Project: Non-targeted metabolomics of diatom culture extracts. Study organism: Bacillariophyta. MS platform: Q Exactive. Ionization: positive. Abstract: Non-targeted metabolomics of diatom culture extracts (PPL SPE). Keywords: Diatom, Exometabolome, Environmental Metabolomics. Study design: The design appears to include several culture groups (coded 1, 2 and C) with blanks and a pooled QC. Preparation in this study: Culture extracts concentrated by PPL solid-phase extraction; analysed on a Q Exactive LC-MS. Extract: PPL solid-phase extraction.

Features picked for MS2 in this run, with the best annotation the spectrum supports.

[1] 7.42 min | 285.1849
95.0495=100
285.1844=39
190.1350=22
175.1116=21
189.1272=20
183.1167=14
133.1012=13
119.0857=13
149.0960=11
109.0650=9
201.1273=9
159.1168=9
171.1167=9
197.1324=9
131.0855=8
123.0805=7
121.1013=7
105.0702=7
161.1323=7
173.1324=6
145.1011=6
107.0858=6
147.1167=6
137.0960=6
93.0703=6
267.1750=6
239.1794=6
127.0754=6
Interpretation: Ion formula C19H25O2+; adduct and structure open. Estimated probability 1.00.
Fragment ions: m/z 93.0703 C7H9+ (loss of C12H16O2) | m/z 95.0495 C6H7O+ (loss of C13H18O) | m/z 105.0702 C8H9+ (loss of C11H16O2) | m/z 107.0858 C8H11+ (loss of C11H14O2) | m/z 109.0650 C7H9O+ (loss of C12H16O) | m/z 119.0857 C9H11+ (loss of C10H14O2) | m/z 127.0754 C7H11O2+ (loss of C12H14) | m/z 131.0855 C10H11+ (loss of C9H14O2) | m/z 137.0960 C9H13O+ (loss of C10H12O) | m/z 147.1167 C11H15+ (loss of C8H10O2) | m/z 159.1168 C12H15+ (loss of C7H10O2) | m/z 161.1323 C12H17+ (loss of C7H8O2) | m/z 171.1167 C13H15+ (loss of C6H10O2) | m/z 173.1324 C13H17+ (loss of C6H8O2) | m/z 175.1116 C12H15O+ (loss of C7H10O) | m/z 183.1167 C14H15+ (loss of C5H10O2) | m/z 189.1272 C13H17O+ (loss of C6H8O) | m/z 190.1350 C13H18O+• | m/z 197.1324 C15H17+ (loss of C4H8O2) | m/z 201.1273 C14H17O+ (loss of C5H8O) | m/z 239.1794 C18H23+ (loss of CH2O2) | m/z 267.1750 C19H23O+ (loss of H2O) | m/z 285.1844 precursor

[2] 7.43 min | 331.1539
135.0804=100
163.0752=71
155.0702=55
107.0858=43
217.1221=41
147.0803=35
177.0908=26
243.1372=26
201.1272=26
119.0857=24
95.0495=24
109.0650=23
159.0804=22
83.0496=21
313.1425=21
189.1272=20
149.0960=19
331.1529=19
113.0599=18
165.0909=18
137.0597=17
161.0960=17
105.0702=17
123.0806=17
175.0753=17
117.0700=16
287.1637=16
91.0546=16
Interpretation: Ion formula C19H23O5+; adduct and structure open. Estimated probability 1.00.
Fragment ions: m/z 83.0496 C5H7O+ | m/z 91.0546 C7H7+ | m/z 95.0495 C6H7O+ | m/z 105.0702 C8H9+ | m/z 107.0858 C8H11+ | m/z 109.0650 C7H9O+ | m/z 113.0599 C6H9O2+ | m/z 117.0700 C9H9+ | m/z 119.0857 C9H11+ | m/z 137.0597 C8H9O2+ (loss of C11H14O3) | m/z 147.0803 C10H11O+ (loss of C9H12O4) | m/z 155.0702 C8H11O3+ (loss of C11H12O2) | m/z 159.0804 C11H11O+ (loss of C8H12O4) | m/z 161.0960 C11H13O+ (loss of C8H10O4) | m/z 163.0752 C10H11O2+ (loss of C9H12O3) | m/z 165.0909 C10H13O2+ (loss of C9H10O3) | m/z 175.0753 C11H11O2+ (loss of C8H12O3) | m/z 177.0908 C11H13O2+ (loss of C8H10O3) | m/z 189.1272 C13H17O+ (loss of C6H6O4) | m/z 201.1272 C14H17O+ (loss of C5H6O4) | m/z 217.1221 C14H17O2+ (loss of C5H6O3) | m/z 243.1372 C16H19O2+ (loss of C3H4O3) | m/z 287.1637 C18H23O3+ (loss of CO2) | m/z 331.1529 precursor

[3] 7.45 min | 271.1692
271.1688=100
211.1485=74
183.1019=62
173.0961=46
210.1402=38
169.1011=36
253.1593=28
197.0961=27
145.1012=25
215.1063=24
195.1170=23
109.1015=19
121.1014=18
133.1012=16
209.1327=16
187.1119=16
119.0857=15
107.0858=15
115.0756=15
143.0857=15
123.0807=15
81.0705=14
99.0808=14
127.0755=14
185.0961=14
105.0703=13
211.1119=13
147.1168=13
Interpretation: Ion formula C18H23O2+; adduct and structure open. Estimated probability 0.99.
Fragment ions: m/z 81.0705 C6H9+ (loss of C12H14O2) | m/z 99.0808 C6H11O+ (loss of C12H12O) | m/z 105.0703 C8H9+ (loss of C10H14O2) | m/z 107.0858 C8H11+ (loss of C10H12O2) | m/z 109.1015 C8H13+ (loss of C10H10O2) | m/z 115.0756 C6H11O2+ (loss of C12H12) | m/z 119.0857 C9H11+ (loss of C9H12O2) | m/z 127.0755 C7H11O2+ (loss of C11H12) | m/z 143.0857 C11H11+ (loss of C7H12O2) | m/z 147.1168 C11H15+ (loss of C7H8O2) | m/z 169.1011 C13H13+ (loss of C5H10O2) | m/z 173.0961 C12H13O+ (loss of C6H10O) | m/z 185.0961 C13H13O+ (loss of C5H10O) | m/z 187.1119 C13H15O+ (loss of C5H8O) | m/z 195.1170 C15H15+ (loss of C3H8O2) | m/z 197.0961 C14H13O+ (loss of C4H10O) | m/z 209.1327 C16H17+ (loss of C2H6O2) | m/z 210.1402 C16H18+• | m/z 211.1119 C15H15O+ (loss of C3H8O) | m/z 211.1485 C16H19+ (loss of C2H4O2) | m/z 215.1063 C14H15O2+ (loss of C4H8) | m/z 253.1593 C18H21O+ (loss of H2O) | m/z 271.1688 precursor

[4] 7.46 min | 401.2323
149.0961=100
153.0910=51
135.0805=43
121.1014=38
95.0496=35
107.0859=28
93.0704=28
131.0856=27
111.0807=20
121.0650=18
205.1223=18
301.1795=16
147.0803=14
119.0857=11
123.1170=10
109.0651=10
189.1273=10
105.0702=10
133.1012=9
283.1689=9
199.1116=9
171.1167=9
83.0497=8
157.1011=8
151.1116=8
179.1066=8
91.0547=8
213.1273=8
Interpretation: Ion formula C24H33O5+; adduct and structure open. Estimated probability 1.00.
Fragment ions: m/z 83.0497 C5H7O+ | m/z 91.0547 C7H7+ | m/z 93.0704 C7H9+ | m/z 95.0496 C6H7O+ | m/z 105.0702 C8H9+ | m/z 107.0859 C8H11+ | m/z 109.0651 C7H9O+ | m/z 111.0807 C7H11O+ | m/z 119.0857 C9H11+ | m/z 121.0650 C8H9O+ | m/z 123.1170 C9H15+ | m/z 131.0856 C10H11+ | m/z 147.0803 C10H11O+ | m/z 151.1116 C10H15O+ | m/z 153.0910 C9H13O2+ | m/z 157.1011 C12H13+ | m/z 171.1167 C13H15+ | m/z 179.1066 C11H15O2+ | m/z 189.1273 C13H17O+ | m/z 199.1116 C14H15O+ | m/z 205.1223 C13H17O2+ (loss of C11H16O3) | m/z 213.1273 C15H17O+ (loss of C9H16O4) | m/z 283.1689 C19H23O2+ (loss of C5H10O3) | m/z 301.1795 C19H25O3+ (loss of C5H8O2)

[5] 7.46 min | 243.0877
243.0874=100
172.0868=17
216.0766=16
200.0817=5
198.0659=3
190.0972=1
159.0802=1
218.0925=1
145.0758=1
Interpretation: C12H10N4O2, seen as [M+H]+. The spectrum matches lumichrome, Cc1cc2nc3[nH]c(=O)[nH]c(=O)c3nc2cc1C (MSI level 2).
Fragment ions: m/z 172.0868 C10H10N3+ (loss of C2HNO2) | m/z 198.0659 C11H8N3O+ (loss of CH3NO) | m/z 200.0817 C11H10N3O+ (loss of HNCO) | m/z 216.0766 C11H10N3O2+ (loss of HCN) | m/z 243.0874 precursor
